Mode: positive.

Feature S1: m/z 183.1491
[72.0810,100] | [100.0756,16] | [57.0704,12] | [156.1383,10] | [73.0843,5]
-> Ion formula C10H19N2O+; adduct and structure open. Observed at 2.5 min.
Peak assignments: 156.1383 = C9H18NO+ (loss of HCN); 100.0756 = C5H10NO+ (loss of C5H9N); 72.0810 = C4H10N+; 57.0704 = C4H9+

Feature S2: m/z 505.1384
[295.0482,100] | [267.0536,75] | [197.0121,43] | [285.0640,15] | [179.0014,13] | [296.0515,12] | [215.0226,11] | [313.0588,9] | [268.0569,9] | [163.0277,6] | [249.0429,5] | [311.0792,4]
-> Not annotated. Observed at 2.5 min.

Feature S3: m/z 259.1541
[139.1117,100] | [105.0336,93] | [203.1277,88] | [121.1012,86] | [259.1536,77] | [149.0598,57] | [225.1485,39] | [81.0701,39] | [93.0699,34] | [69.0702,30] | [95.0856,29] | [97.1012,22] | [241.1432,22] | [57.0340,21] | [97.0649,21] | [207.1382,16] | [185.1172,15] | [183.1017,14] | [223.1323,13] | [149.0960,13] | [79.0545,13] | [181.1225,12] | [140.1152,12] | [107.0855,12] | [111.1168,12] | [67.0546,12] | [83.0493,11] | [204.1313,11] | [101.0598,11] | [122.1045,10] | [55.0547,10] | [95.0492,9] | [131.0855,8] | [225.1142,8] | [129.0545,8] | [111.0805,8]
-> Ion formula C13H23O5+; adduct and structure open. Observed at 2.4 min.
Peak assignments: 259.1536 = C13H23O5+ precursor; 241.1432 = C13H21O4+ (loss of H2O); 223.1323 = C13H19O3+ (loss of 2 H2O); 203.1277 = C10H19O4+ (loss of C3H4O); 185.1172 = C10H17O3+ (loss of C3H6O2); 183.1017 = C10H15O3+ (loss of C3H8O2); 181.1225 = C11H17O2+ (loss of C2H6O3); 149.0960 = C10H13O+; 139.1117 = C9H15O+; 131.0855 = C10H11+; 129.0545 = C6H9O3+; 121.1012 = C9H13+; 111.1168 = C8H15+; 111.0805 = C7H11O+; 107.0855 = C8H11+; 105.0336 = C7H5O+; 101.0598 = C5H9O2+; 97.1012 = C7H13+; 97.0649 = C6H9O+; 95.0856 = C7H11+; 95.0492 = C6H7O+; 93.0699 = C7H9+; 83.0493 = C5H7O+; 81.0701 = C6H9+; 79.0545 = C6H7+; 69.0702 = C5H9+; 67.0546 = C5H7+; 57.0340 = C3H5O+; 55.0547 = C4H7+

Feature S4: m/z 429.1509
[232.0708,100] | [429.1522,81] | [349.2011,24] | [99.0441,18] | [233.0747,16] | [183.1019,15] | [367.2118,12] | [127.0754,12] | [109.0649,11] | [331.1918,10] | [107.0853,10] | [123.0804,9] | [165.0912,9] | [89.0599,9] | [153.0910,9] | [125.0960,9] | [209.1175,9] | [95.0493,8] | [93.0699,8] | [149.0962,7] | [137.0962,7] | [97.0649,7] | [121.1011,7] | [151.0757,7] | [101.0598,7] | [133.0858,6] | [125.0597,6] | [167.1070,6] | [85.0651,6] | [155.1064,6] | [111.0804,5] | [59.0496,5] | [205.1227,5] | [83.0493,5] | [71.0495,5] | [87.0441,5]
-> C21H26NaO8+; most likely C21H26O8 as [M+Na]+. No structure assigned. Observed at 2.4 min.
Candidates for C21H26O8 [M+Na]+, with the chance of each: 0.15 COc1cc(C(O)C(CO)Oc2c(OC)cc(C=CCO)cc2OC)ccc1O; 0.85 none of these
Peak assignments: 429.1522 = C21H26NaO8+ precursor; 232.0708 = C11H13NaO4+•; 209.1175 = C12H17O3+; 205.1227 = C13H17O2+; 183.1019 = C10H15O3+; 167.1070 = C10H15O2+; 165.0912 = C10H13O2+; 155.1064 = C9H15O2+; 153.0910 = C9H13O2+; 151.0757 = C9H11O2+; 149.0962 = C10H13O+; 137.0962 = C9H13O+; 133.0858 = C6H13O3+; 127.0754 = C7H11O2+; 125.0960 = C8H13O+; 125.0597 = C7H9O2+; 123.0804 = C8H11O+; 121.1011 = C9H13+; 111.0804 = C7H11O+; 109.0649 = C7H9O+; 107.0853 = C8H11+; 101.0598 = C5H9O2+; 99.0441 = C5H7O2+; 97.0649 = C6H9O+; 95.0493 = C6H7O+; 93.0699 = C7H9+; 89.0599 = C4H9O2+; 87.0441 = C4H7O2+; 85.0651 = C5H9O+; 83.0493 = C5H7O+; 71.0495 = C4H7O+; 59.0496 = C3H7O+

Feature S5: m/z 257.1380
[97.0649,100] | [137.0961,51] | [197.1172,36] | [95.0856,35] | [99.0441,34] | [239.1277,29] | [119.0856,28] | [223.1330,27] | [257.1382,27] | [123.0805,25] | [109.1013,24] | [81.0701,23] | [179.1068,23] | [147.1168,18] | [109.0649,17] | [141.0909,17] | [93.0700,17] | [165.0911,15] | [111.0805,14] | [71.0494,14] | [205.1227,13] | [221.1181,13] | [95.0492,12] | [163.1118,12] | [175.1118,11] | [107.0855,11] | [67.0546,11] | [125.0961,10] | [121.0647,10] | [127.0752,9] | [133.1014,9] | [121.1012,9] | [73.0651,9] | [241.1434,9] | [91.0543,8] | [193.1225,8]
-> Ion formula C13H21O5+; adduct and structure open. Observed at 2.4 min.
Peak assignments: 257.1382 = C13H21O5+ precursor; 239.1277 = C13H19O4+ (loss of H2O); 221.1181 = C13H17O3+ (loss of 2 H2O); 197.1172 = C11H17O3+ (loss of C2H4O2); 193.1225 = C12H17O2+ (loss of CH2O2 + H2O); 179.1068 = C11H15O2+ (loss of C2H6O3); 175.1118 = C12H15O+ (loss of CH6O4); 165.0911 = C10H13O2+ (loss of C3H8O3); 163.1118 = C11H15O+ (loss of C2H6O4); 147.1168 = C11H15+; 141.0909 = C8H13O2+; 137.0961 = C9H13O+; 133.1014 = C10H13+; 127.0752 = C7H11O2+; 125.0961 = C8H13O+; 123.0805 = C8H11O+; 121.1012 = C9H13+; 121.0647 = C8H9O+; 119.0856 = C9H11+; 111.0805 = C7H11O+; 109.1013 = C8H13+; 109.0649 = C7H9O+; 107.0855 = C8H11+; 99.0441 = C5H7O2+; 97.0649 = C6H9O+; 95.0856 = C7H11+; 95.0492 = C6H7O+; 93.0700 = C7H9+; 91.0543 = C7H7+; 81.0701 = C6H9+; 73.0651 = C4H9O+; 71.0494 = C4H7O+; 67.0546 = C5H7+

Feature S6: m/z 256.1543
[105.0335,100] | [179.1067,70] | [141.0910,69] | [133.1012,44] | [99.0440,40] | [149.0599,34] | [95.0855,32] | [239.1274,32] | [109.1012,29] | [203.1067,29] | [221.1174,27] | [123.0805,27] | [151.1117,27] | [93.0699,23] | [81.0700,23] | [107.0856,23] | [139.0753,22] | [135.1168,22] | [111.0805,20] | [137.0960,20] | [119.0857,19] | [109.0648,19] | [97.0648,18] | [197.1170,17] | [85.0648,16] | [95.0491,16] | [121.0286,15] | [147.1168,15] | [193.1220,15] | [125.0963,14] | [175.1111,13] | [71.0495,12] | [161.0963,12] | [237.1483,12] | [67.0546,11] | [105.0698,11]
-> Ion formula C13H22NO4+; adduct and structure open. Observed at 2.4 min.
Peak assignments: 239.1274 = C13H19O4+ (loss of NH3); 221.1174 = C13H17O3+ (loss of H2O + NH3); 203.1067 = C13H15O2+ (loss of 2 H2O + NH3); 197.1170 = C11H17O3+ (loss of C2H5NO); 193.1220 = C12H17O2+ (loss of CH5NO2); 179.1067 = C11H15O2+ (loss of C2H7NO2); 175.1111 = C12H15O+ (loss of CH7NO3); 161.0963 = C11H13O+ (loss of C2H9NO3); 151.1117 = C10H15O+; 147.1168 = C11H15+; 141.0910 = C8H13O2+; 139.0753 = C8H11O2+; 137.0960 = C9H13O+; 135.1168 = C10H15+; 133.1012 = C10H13+; 125.0963 = C8H13O+; 123.0805 = C8H11O+; 121.0286 = C7H5O2+; 119.0857 = C9H11+; 111.0805 = C7H11O+; 109.1012 = C8H13+; 109.0648 = C7H9O+; 107.0856 = C8H11+; 105.0698 = C8H9+; 105.0335 = C7H5O+; 99.0440 = C5H7O2+; 97.0648 = C6H9O+; 95.0855 = C7H11+; 95.0491 = C6H7O+; 93.0699 = C7H9+; 85.0648 = C5H9O+; 81.0700 = C6H9+; 71.0495 = C4H7O+; 67.0546 = C5H7+

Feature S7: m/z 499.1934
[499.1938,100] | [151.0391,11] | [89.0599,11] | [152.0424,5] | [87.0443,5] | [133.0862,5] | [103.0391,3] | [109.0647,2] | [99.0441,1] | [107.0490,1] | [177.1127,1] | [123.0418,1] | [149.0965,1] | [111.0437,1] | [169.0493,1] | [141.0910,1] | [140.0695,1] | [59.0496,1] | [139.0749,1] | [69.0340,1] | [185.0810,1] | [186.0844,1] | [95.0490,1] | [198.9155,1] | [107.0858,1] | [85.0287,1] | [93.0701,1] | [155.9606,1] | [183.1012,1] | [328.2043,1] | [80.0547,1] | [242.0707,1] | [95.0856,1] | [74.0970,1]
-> C25H32NaO9+; most likely C25H32O9 as [M+Na]+. No structure assigned. Another ion of the same compound would help confirm this. Observed at 2.4 min.
Peak assignments: 499.1938 = C25H32NaO9+ precursor; 185.0810 = C9H13O4+; 183.1012 = C10H15O3+; 177.1127 = C8H17O4+; 169.0493 = C8H9O4+; 151.0391 = C8H7O3+; 149.0965 = C10H13O+; 141.0910 = C8H13O2+; 139.0749 = C8H11O2+; 133.0862 = C6H13O3+; 123.0418 = C5H8NaO2+; 111.0437 = C6H7O2+; 109.0647 = C7H9O+; 107.0858 = C8H11+; 107.0490 = C7H7O+; 103.0391 = C4H7O3+; 99.0441 = C5H7O2+; 95.0856 = C7H11+; 95.0490 = C6H7O+; 93.0701 = C7H9+; 89.0599 = C4H9O2+; 87.0443 = C4H7O2+; 85.0287 = C4H5O2+; 69.0340 = C4H5O+; 59.0496 = C3H7O+

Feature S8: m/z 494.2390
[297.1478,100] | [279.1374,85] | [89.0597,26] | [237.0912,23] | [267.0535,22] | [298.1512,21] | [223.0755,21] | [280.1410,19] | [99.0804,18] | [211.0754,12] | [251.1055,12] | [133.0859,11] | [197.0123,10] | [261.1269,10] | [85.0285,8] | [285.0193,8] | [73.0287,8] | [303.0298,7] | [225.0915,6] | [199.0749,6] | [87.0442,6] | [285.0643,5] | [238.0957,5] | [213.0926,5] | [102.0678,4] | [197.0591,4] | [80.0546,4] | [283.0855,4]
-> Ion formula C25H36NO9+; adduct and structure open. Observed at 2.4 min.
Peak assignments: 297.1478 = C19H21O3+; 267.0535 = C15H9NO4+•; 261.1269 = C19H17O+; 237.0912 = C16H13O2+; 225.0915 = C15H13O2+; 223.0755 = C15H11O2+; 211.0754 = C14H11O2+; 199.0749 = C13H11O2+; 197.0591 = C13H9O2+; 133.0859 = C6H13O3+; 99.0804 = C6H11O+; 89.0597 = C4H9O2+; 87.0442 = C4H7O2+; 85.0285 = C4H5O2+; 73.0287 = C3H5O2+

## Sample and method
Organism: Homo sapiens
Acquired on: Q Exactive
Material: oral cavity swab
Time: day 6
Method: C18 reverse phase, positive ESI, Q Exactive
Extract: ethanol-water (9:1)
Tags: SEED, untargeted metabolomics, fecal
